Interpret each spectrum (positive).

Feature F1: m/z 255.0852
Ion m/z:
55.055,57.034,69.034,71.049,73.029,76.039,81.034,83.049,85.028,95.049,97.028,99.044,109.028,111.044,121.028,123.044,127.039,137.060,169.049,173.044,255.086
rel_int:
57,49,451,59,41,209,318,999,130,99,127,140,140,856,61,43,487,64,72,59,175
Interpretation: Composition C12H15O6+; not identified further. Confidence 0.96. Eluted at 15 s.
Annotated peaks: 55.055 C4H7+; 57.034 C3H5O+; 69.034 C4H5O+; 71.049 C4H7O+; 73.029 C3H5O2+; 81.034 C5H5O+; 83.049 C5H7O+; 85.028 C4H5O2+; 95.049 C6H7O+; 97.028 C5H5O2+; 99.044 C5H7O2+; 109.028 C6H5O2+; 111.044 C6H7O2+; 121.028 C7H5O2+; 123.044 C7H7O2+; 127.039 C6H7O3+; 137.060 C8H9O2+; 169.049 C8H9O4+ (C4H6O2 lost); 173.044 C7H9O5+ (C5H6O lost); 255.086 precursor

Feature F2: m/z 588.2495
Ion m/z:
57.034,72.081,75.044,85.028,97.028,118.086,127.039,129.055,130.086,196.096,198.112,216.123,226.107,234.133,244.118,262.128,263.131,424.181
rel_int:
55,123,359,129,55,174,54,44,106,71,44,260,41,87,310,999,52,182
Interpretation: Likely formula C23H41NO16 ([M+H]+, ion C23H42NO16+). Confidence 0.95. Eluted at 25 s.
Annotated peaks: 57.034 C3H5O+; 72.081 C4H10N+; 75.044 C3H7O2+; 85.028 C4H5O2+; 97.028 C5H5O2+; 118.086 C5H12NO2+; 127.039 C6H7O3+; 129.055 C6H9O3+; 130.086 C6H12NO2+; 196.096 C10H14NO3+; 198.112 C10H16NO3+; 216.123 C10H18NO4+; 226.107 C11H16NO4+; 234.133 C10H20NO5+; 244.118 C11H18NO5+; 262.128 C11H20NO6+; 424.181 C17H30NO11+

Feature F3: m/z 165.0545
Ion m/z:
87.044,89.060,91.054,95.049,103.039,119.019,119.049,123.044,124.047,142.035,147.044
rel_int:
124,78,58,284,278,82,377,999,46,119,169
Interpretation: Composition C9H9O3+; not identified further. Confidence 1.00. Eluted at 23 s.
Annotated peaks: 91.054 C7H7+ (C2H2O3 lost); 95.049 C6H7O+ (C3H2O2 lost); 119.049 C8H7O+ (CH2O2 lost); 123.044 C7H7O2+ (C2H2O lost); 147.044 C9H7O2+ (H2O lost)

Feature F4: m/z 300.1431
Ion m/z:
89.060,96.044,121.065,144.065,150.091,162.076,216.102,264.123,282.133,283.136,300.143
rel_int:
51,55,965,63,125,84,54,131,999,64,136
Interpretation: Likely formula C14H21NO6 ([M+H]+, ion C14H22NO6+). Confidence 0.99. Eluted at 25 s.
Annotated peaks: 89.060 C4H9O2+; 96.044 C5H6NO+; 121.065 C8H9O+; 144.065 C6H10NO3+; 150.091 C9H12NO+; 162.076 C6H12NO4+; 216.102 C13H14NO2+ (CH8O4 lost); 264.123 C14H18NO4+ (2 H2O lost); 282.133 C14H20NO5+ (H2O lost); 300.143 precursor
Candidates for C14H21NO6 [M+H]+, with the chance of each: Oc1ccc(CCNCC2(O)OCC(O)C(O)C2O)cc1 (in silico): 0.06; OCC1OC(O)(CNCCc2ccc(O)cc2)C(O)C1O (in silico): 0.05; other: 0.89

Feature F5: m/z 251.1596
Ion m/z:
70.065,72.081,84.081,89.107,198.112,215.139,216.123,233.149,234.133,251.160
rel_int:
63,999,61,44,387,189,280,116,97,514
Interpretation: Likely formula C10H22N2O5 ([M+H]+, ion C10H23N2O5+). Confidence 1.00. Eluted at 21 s.
Annotated peaks: 70.065 C4H8N+; 72.081 C4H10N+; 84.081 C5H10N+; 89.107 C4H13N2+; 198.112 C10H16NO3+ (2 H2O + NH3 lost); 215.139 C10H19N2O3+ (2 H2O lost); 216.123 C10H18NO4+ (H2O + NH3 lost); 233.149 C10H21N2O4+ (H2O lost); 234.133 C10H20NO5+ (NH3 lost); 251.160 precursor
Candidates for C10H22N2O5 [M+H]+, with the chance of each: NCCCCNCC(=O)C(O)C(O)C(O)CO (in silico): 0.05; NCCCCNC1C(O)OC(CO)C(O)C1O (in silico): 0.04; NCCCCNCC1(O)OC(CO)C(O)C1O (in silico): 0.04; NCCCCNC(C=O)C(O)C(O)C(O)CO (in silico): 0.03; other: 0.84

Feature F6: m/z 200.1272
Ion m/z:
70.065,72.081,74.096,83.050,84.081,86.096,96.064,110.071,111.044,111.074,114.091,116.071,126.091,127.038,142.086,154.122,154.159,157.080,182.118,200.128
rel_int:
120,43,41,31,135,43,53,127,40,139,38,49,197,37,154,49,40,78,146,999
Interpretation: Composition C10H18NO3+; not identified further. Confidence 0.98. Eluted at 15 s.
Annotated peaks: 70.065 C4H8N+; 72.081 C4H10N+; 74.096 C4H12N+; 83.050 C5H7O+; 84.081 C5H10N+; 86.096 C5H12N+; 111.044 C6H7O2+ (C4H11NO lost); 114.091 C6H12NO+ (C4H6O2 lost); 116.071 C5H10NO2+ (C5H8O lost); 126.091 C7H12NO+ (C3H6O2 lost); 127.038 C6H7O3+ (C4H11N lost); 142.086 C7H12NO2+ (C3H6O lost); 154.122 C9H16NO+ (CH2O2 lost); 182.118 C10H16NO2+ (H2O lost); 200.128 precursor

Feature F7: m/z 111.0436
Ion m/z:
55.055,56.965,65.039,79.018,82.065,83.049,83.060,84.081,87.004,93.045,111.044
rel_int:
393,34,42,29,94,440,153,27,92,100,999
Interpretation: Composition C6H7O2+; not identified further. This ion alone may not settle the call. Confidence 0.93. Eluted at 15 s.
Annotated peaks: 55.055 C4H7+ (C2O2 lost); 65.039 C5H5+ (CH2O2 lost); 79.018 C5H3O+ (CH4O lost); 83.049 C5H7O+ (CO lost); 111.044 precursor

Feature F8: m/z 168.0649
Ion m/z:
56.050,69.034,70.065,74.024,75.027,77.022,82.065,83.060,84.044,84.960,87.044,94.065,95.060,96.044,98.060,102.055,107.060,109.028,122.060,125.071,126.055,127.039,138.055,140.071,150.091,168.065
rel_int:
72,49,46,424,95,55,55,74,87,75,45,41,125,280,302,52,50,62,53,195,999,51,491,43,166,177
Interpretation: Composition C8H10NO3+; not identified further. Confidence 0.99. Eluted at 15 s.
Annotated peaks: 56.050 C3H6N+; 69.034 C4H5O+ (C4H5NO2 lost); 70.065 C4H8N+ (C4H2O3 lost); 74.024 C2H4NO2+ (C6H6O lost); 77.022 C2H5O3+ (C6H5N lost); 82.065 C5H8N+ (C3H2O3 lost); 84.044 C4H6NO+ (C4H4O2 lost); 87.044 C4H7O2+ (C4H3NO lost); 94.065 C6H8N+ (C2H2O3 lost); 96.044 C5H6NO+ (C3H4O2 lost); 98.060 C5H8NO+ (C3H2O2 lost); 102.055 C4H8NO2+ (C4H2O lost); 109.028 C6H5O2+ (C2H5NO lost); 122.060 C7H8NO+ (CH2O2 lost); 126.055 C6H8NO2+ (C2H2O lost); 127.039 C6H7O3+ (C2H3N lost); 138.055 C7H8NO2+ (CH2O lost); 140.071 C7H10NO2+ (CO lost); 168.065 precursor

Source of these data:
Organism or sample type: Homo sapiens
Instrument: Q Exactive
Study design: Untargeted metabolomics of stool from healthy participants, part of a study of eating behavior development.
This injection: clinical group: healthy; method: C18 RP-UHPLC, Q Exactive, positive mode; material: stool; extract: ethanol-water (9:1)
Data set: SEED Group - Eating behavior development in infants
Keywords: Metabolomics
